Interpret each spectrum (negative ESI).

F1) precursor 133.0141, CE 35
55.0344 201
59.0135 999 C2H3O2-
62.9936 178
71.0133 357 C3H3O2-
93.0082 172
113.0437 190
115.0032 308 C4H3O4-
119.1349 172
The ion is C4H5O5-. RT 9.7 min.

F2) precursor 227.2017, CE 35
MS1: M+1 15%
59.0135 999 C2H3O2-
74.1043 46
147.0940 53
148.9725 120
166.9832 167
227.2010 483 precursor
Likely formula C14H28O2 ([M-H]-, ion C14H27O2-). RT 9.7 min.
Ranked candidates for C14H28O2 [M-H]-: 0.11 Dodecyl acetate, CCCCCCCCCCCCOC(C)=O | 0.10 Myristic acid, CCCCCCCCCCCCCC(=O)O | 0.79 none of these

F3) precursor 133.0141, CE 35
53.0731 179
59.0135 999 C2H3O2-
71.0134 370 C3H3O2-
85.8829 238
115.0032 354 C4H3O4-
The ion is C4H5O5-. RT 9.8 min.

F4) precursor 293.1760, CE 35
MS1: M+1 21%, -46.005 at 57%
93.9424 203
96.9692 206
186.1036 198 C13H14O-•
220.1461 446 C14H20O2-•
221.1546 999 C14H21O2-
224.2306 187
236.1044 403 C13H16O4-•
The ion is C17H25O4-. RT 9.8 min.

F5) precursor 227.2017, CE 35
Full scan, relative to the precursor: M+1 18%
59.0135 999 C2H3O2-
73.9871 59
83.0331 53
148.9724 77
166.9830 193
227.2013 625 precursor
Likely formula C14H28O2 ([M-H]-, ion C14H27O2-). RT 9.8 min.
Ranked candidates for C14H28O2 [M-H]-: 0.11 Dodecyl acetate, CCCCCCCCCCCCOC(C)=O | 0.10 Myristic acid, CCCCCCCCCCCCCC(=O)O | 0.79 none of these

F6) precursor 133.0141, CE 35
59.0135 999 C2H3O2-
71.0010 163
71.0133 580 C3H3O2-
76.9472 175
78.0171 188
115.0032 280 C4H3O4-
The ion is C4H5O5-. RT 9.8 min.

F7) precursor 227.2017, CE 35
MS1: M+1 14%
59.0135 999 C2H3O2-
83.9048 60
93.8854 51
108.0789 61
115.9281 53
148.9725 140
166.8256 81
166.9833 262
227.2013 643 precursor
Likely formula C14H28O2 ([M-H]-, ion C14H27O2-). RT 9.9 min.
Ranked candidates for C14H28O2 [M-H]-: 0.11 Dodecyl acetate, CCCCCCCCCCCCOC(C)=O | 0.10 Myristic acid, CCCCCCCCCCCCCC(=O)O | 0.79 none of these

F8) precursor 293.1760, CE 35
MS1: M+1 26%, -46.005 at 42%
64.9005 163
66.9683 179
96.9692 376
150.0388 157
220.1461 243 C14H20O2-•
221.1542 999 C14H21O2-
236.1053 505 C13H16O4-•
The ion is C17H25O4-. RT 9.9 min.

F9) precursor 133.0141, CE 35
59.0135 999 C2H3O2-
70.0677 218
71.0134 321 C3H3O2-
98.0978 186
115.0030 337 C4H3O4-
123.1465 195
The ion is C4H5O5-. RT 10.0 min.

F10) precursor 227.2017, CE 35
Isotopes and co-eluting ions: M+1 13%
59.0135 999 C2H3O2-
60.9542 48
88.9952 62
126.1316 71
140.0993 51
148.9723 115
166.9832 223
227.2013 414 precursor
Likely formula C14H28O2 ([M-H]-, ion C14H27O2-). RT 10.0 min.
Ranked candidates for C14H28O2 [M-H]-: 0.11 Dodecyl acetate, CCCCCCCCCCCCOC(C)=O | 0.10 Myristic acid, CCCCCCCCCCCCCC(=O)O | 0.79 none of these

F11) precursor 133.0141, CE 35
52.0724 165
59.0135 999 C2H3O2-
68.9143 144
71.0134 369 C3H3O2-
72.9925 180 C2HO3-
75.8752 184
115.0030 220 C4H3O4-
The ion is C4H5O5-. RT 10.1 min.

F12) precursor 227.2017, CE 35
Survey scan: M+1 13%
59.0135 999 C2H3O2-
71.9225 49
148.9722 89
166.9831 219
171.9200 54
219.2321 51
227.2010 459 precursor
Likely formula C14H28O2 ([M-H]-, ion C14H27O2-). RT 10.1 min.
Ranked candidates for C14H28O2 [M-H]-: 0.11 Dodecyl acetate, CCCCCCCCCCCCOC(C)=O | 0.10 Myristic acid, CCCCCCCCCCCCCC(=O)O | 0.79 none of these

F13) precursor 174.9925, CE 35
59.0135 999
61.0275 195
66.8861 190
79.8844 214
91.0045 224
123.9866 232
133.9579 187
Not annotated. RT 10.1 min.

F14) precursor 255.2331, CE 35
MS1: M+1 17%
59.0135 999 C2H3O2-
156.9906 34
255.2326 763 precursor
Likely formula C16H32O2 ([M-H]-, ion C16H31O2-). RT 10.1 min.
Ranked candidates for C16H32O2 [M-H]-: 0.12 Tetradecyl acetate, CCCCCCCCCCCCCCOC(C)=O | 0.88 none of these

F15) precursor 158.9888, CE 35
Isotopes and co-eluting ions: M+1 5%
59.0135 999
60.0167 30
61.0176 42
No confident match or formula. RT 10.1 min.

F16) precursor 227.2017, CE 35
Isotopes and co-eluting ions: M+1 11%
59.0135 999 C2H3O2-
61.0137 57
75.1056 55
75.1079 48
100.9925 66
148.9725 94
166.9831 233
219.1085 54
227.2012 539 precursor
Likely formula C14H28O2 ([M-H]-, ion C14H27O2-). RT 10.2 min.
Ranked candidates for C14H28O2 [M-H]-: 0.11 Dodecyl acetate, CCCCCCCCCCCCOC(C)=O | 0.10 Myristic acid, CCCCCCCCCCCCCC(=O)O | 0.79 none of these

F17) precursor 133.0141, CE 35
51.0023 166
59.0135 999 C2H3O2-
71.0134 279 C3H3O2-
115.0031 281 C4H3O4-
The ion is C4H5O5-. RT 10.2 min.

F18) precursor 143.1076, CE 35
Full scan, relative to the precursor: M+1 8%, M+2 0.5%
59.0135 999 C2H3O2-
80.9162 31
143.1074 296 precursor
Likely formula C8H16O2 ([M-H]-, ion C8H15O2-). RT 10.2 min.
Ranked candidates for C8H16O2 [M-H]-: 0.23 Hexyl acetate, CCCCCCOC(C)=O | 0.77 none of these

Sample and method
Species: Vibrio cholerae
Instrument: Thermo Fusion Orbitrap
This injection: method: hilic neg; material: bacterial cells; strain: N16961 background; sample source: Bacterial origin; factor: mutanat
Project: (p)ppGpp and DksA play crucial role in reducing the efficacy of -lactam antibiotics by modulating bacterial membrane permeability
